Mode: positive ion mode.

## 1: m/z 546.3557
high [>50%]: m/z 184.074 [C5H15NO4P+] 546.355 [precursor]
mid [15-50%]: m/z 104.106 544.337
low [<15%]: m/z 86.096 125.000 [C2H6O4P+] 146.983 185.076 258.110 [C8H21NO6P+] 339.291 [C21H39O3+] 485.263 486.269 528.348 [C28H51NO6P+] 529.353
ID: Likely formula C28H52NO7P ([M+H]+, ion C28H53NO7P+). Class: Glycerophospholipids. RT 7.3 min.

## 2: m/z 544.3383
high [>50%]: m/z 544.337 [precursor]
mid [15-50%]: m/z 104.107 [C5H14NO+] 485.266 [C23H43NaO7P+] 541.327
low [<15%]: m/z 86.097 [C5H12N+] 146.983 [C2H5NaO4P+] 184.074 339.290 340.289 475.213 486.267 504.341 522.376 541.833 542.333 542.823
ID: Likely formula C26H52NO7P ([M+Na]+, ion C26H52NNaO7P+). Class: Glycerophospholipids. RT 7.5 min.

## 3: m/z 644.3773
high [>50%]: m/z 644.377 [precursor]
mid [15-50%]: m/z 188.092 [C8H14NO4+] 341.306 [C21H41O3+] 560.337 [C28H51NO8P+] 608.357 [C29H55NO10P+] 626.368 [C29H57NO11P+]
low [<15%]: m/z 122.060 [C7H8NO+] 140.070 [C7H10NO2+] 152.071 [C8H10NO2+] 170.082 [C8H12NO3+] 189.098 206.103 [C8H16NO5+] 220.038 [C7H11NO5P+] 294.074 [C10H17NO7P+] 342.309 542.327 [C28H49NO7P+] 543.329 561.338 590.347 [C29H53NO9P+] 609.358 627.371 628.374
ID: Likely formula C29H58NO12P ([M+H]+, ion C29H59NO12P+). Class: Glycerophospholipids. RT 7.8 min.
Chance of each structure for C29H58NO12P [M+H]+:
  CCCCCCCCCCCCCCCCCC(=O)OCC(O)COP(=O)(O)OCCNCC1(O)OCC(O)C(O)C1O 32%
  CCCCCCCCCCCCCCCCCC(=O)OC(CO)COP(=O)(O)OCCNCC1(O)OCC(O)C(O)C1O 17%
  something else 51%

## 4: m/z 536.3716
high [>50%]: m/z 184.074 [C5H15NO4P+] 536.371 [precursor]
mid [15-50%]: m/z 104.107 [C5H14NO+] 140.067
low [<15%]: m/z 117.095 173.084 258.115 339.292 353.302 444.788 518.354 533.278 534.315
ID: LPC 19:1, C27H54NO7P, [M+H]+; lysophosphatidylcholine by its class-specific fragments. RT 7.9 min.

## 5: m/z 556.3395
high [>50%]: m/z 556.340 [precursor]
mid [15-50%]: m/z 415.321 [C27H43O3+]
low [<15%]: m/z 93.072 116.078 121.102 [C9H13+] 133.098 159.117 [C12H15+] 173.025 215.162 216.066 [C12H10NO3+] 313.258 331.092 336.084 395.424 502.149 513.330 514.315 531.018 538.279 538.301 538.331 [C29H49NO6P+] 540.334
ID: lysophosphatidylethanolamine; LPE 24:5; C29H50NO7P; [M+H]+. RT 7.9 min.

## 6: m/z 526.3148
high [>50%]: m/z 341.306 [C21H41O3+]
mid [15-50%]: m/z 106.050 [C3H8NO3+] 184.074 [C5H15NO4P+] 342.309 421.272 [C21H42O6P+] 508.305 [C24H47NO8P+] 526.314 [precursor]
low [<15%]: m/z 88.039 [C3H6NO2+] 155.012 [C3H8O5P+] 173.022 [C3H10O6P+] 267.268 354.302 [C21H40NO3+] 509.306 524.371
ID: The ion is C24H49NO9P+. Class: Glycerophospholipids. RT 8.1 min.

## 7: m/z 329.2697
high [>50%]: m/z 119.087 [C9H11+] 237.222 [C16H29O+]
mid [15-50%]: m/z 83.084 103.040 [C4H7O3+] 120.086 135.118 [C10H15+] 219.212 238.229 311.265
low [<15%]: m/z 88.039 97.101 [C7H13+] 107.086 [C8H11+] 121.103 124.077 220.131 247.145 285.854 294.136 304.909 312.258 327.227 327.277
ID: The ion is C19H37O4+. RT 8.5 min.

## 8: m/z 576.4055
high [>50%]: m/z 184.075 [C5H15NO4P+] 576.402 [precursor]
mid [15-50%]: m/z 104.107 [C5H14NO+]
low [<15%]: m/z 119.089 124.997 174.023 176.028 185.075 209.126 221.122 242.059 [C10H13NO4P+] 270.279 [C17H36NO+] 342.113 343.200 367.193 393.333 410.249 411.746 500.327 519.674 558.389 573.445
ID: Level 3: LPC 22:2 | C30H58NO7P | [M+H]+. RT 8.7 min.

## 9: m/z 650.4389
high [>50%]: m/z 184.074 [C5H15NO4P+] 650.439 [precursor]
low [<15%]: m/z 185.075
ID: The ion is C33H65NO9P+. Class: Glycerophospholipids. RT 8.8 min.

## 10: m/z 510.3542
high [>50%]: m/z 369.335 510.355 [precursor]
mid [15-50%]: m/z 492.348 [C25H51NO6P+]
low [<15%]: m/z 85.099 113.129 157.028 174.016 [C2H9NO6P+] 201.169 279.222 296.071 325.146 338.299 338.356 370.334 [C22H44NO3+] 425.768 433.289 436.288 449.308 472.010 482.295 485.953 507.312
ID: Level 3: LPE 20:0 | C25H52NO7P | [M+H]+. RT 9.0 min.

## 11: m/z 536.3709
high [>50%]: m/z 536.372 [precursor]
mid [15-50%]: m/z 395.353 [C25H47O3+] 396.358 518.362 [C27H53NO6P+]
low [<15%]: m/z 81.072 142.027 [C2H9NO4P+] 163.026 202.956 216.067 225.965 267.136 [C11H24O5P+] 364.362 374.432 385.207 404.795 417.153 421.784 433.260 447.213 453.709 492.010 520.370
ID: Level 3: LPE 22:1 | C27H54NO7P | [M+H]+. RT 9.1 min.

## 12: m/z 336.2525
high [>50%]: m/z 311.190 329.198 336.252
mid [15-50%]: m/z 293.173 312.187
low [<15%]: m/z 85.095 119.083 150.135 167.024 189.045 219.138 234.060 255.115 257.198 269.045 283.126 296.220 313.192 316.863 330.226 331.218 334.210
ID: Unassigned. RT 9.2 min.

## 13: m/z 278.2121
high [>50%]: m/z 278.212 [precursor]
mid [15-50%]: m/z 151.063 [C8H9NO2+•] 166.087 [C9H12NO2+]
low [<15%]: m/z 134.060 [C8H8NO+] 150.055 [C8H8NO2+] 152.070 165.965 167.089 263.195
ID: Best structure, with high confidence: 2-Ethylhexyl 4-(dimethylamino)benzoate, CCCCC(CC)COC(=O)c1ccc(N(C)C)cc1 (C17H27NO2, [M+H]+). Class: Benzene and substituted derivatives. RT 9.3 min.
Chance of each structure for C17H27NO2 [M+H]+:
  2-Ethylhexyl 4-(dimethylamino)benzoate, CCCCC(CC)COC(=O)c1ccc(N(C)C)cc1 96%
  something else 4%

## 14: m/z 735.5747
high [>50%]: m/z 379.282 [C21H40NaO4+]
mid [15-50%]: m/z 380.285
low [<15%]: m/z 184.074 [C9H12O4+•]
ID: The ion is C42H80NaO8+. Class: Glycerolipids. RT 9.5 min.

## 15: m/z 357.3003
high [>50%]: m/z 265.254 [C18H33O+] 339.289 [C21H39O3+]
mid [15-50%]: m/z 81.069 83.085 [C6H11+] 95.085 [C7H11+] 97.101 [C7H13+] 109.101 [C8H13+] 121.101 [C9H13+] 247.244 266.256 357.299 [precursor]
low [<15%]: m/z 79.055 [C6H7+] 111.080 [C7H11O+] 111.119 123.118 [C9H15+] 125.098 135.116 139.148 [C10H19+] 149.132 248.246 283.264 [C18H35O2+] 340.291
ID: The ion is C21H41O4+. Class: Glycerolipids. RT 9.6 min.

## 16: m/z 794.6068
high [>50%]: m/z 184.074 [C5H15NO4P+]
mid [15-50%]: m/z 605.550 [C39H73O4+] 606.555
low [<15%]: m/z 125.001 185.079 186.078 341.302 396.937 607.559 655.556 732.512 790.538 790.599 791.575 792.564
ID: Level 3: PC O-38:5 | C46H84NO7P | [M+H]+. RT 10.6 min.

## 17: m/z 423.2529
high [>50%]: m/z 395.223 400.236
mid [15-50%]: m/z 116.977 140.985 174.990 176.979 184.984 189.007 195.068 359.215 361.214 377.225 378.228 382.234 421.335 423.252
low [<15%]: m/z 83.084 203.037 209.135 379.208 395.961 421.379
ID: Not annotated. RT 11.0 min.

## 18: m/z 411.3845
high [>50%]: m/z 109.101 [C8H13+]
low [<15%]: m/z 110.105 121.101 [C9H13+] 127.111 [C8H15O+] 162.990 172.012 184.078 191.001 231.179 264.135 267.264 273.976 298.112 299.215 301.138 332.180 351.903 370.051 393.270 393.366 396.184 411.386 [precursor]
ID: The ion is C26H51O3+. RT 11.4 min.

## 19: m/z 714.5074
high [>50%]: m/z 184.075 [C5H15NO4P+] 573.489 [C37H65O4+]
mid [15-50%]: m/z 574.488 714.502 [precursor]
low [<15%]: m/z 81.071 86.096 123.120 133.093 205.077 256.258 263.230 308.292 316.154 528.500 574.808 575.492 644.842 652.466 711.467 711.543 712.498 712.538
ID: The ion is C39H73NO8P+. Class: Glycerophospholipids. RT 12.3 min.

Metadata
Species: Mus musculus
MS platform: maXis
Material: fetal intestine
Treatment: Streptococcus with saline
Title: CalTech murine model autism study
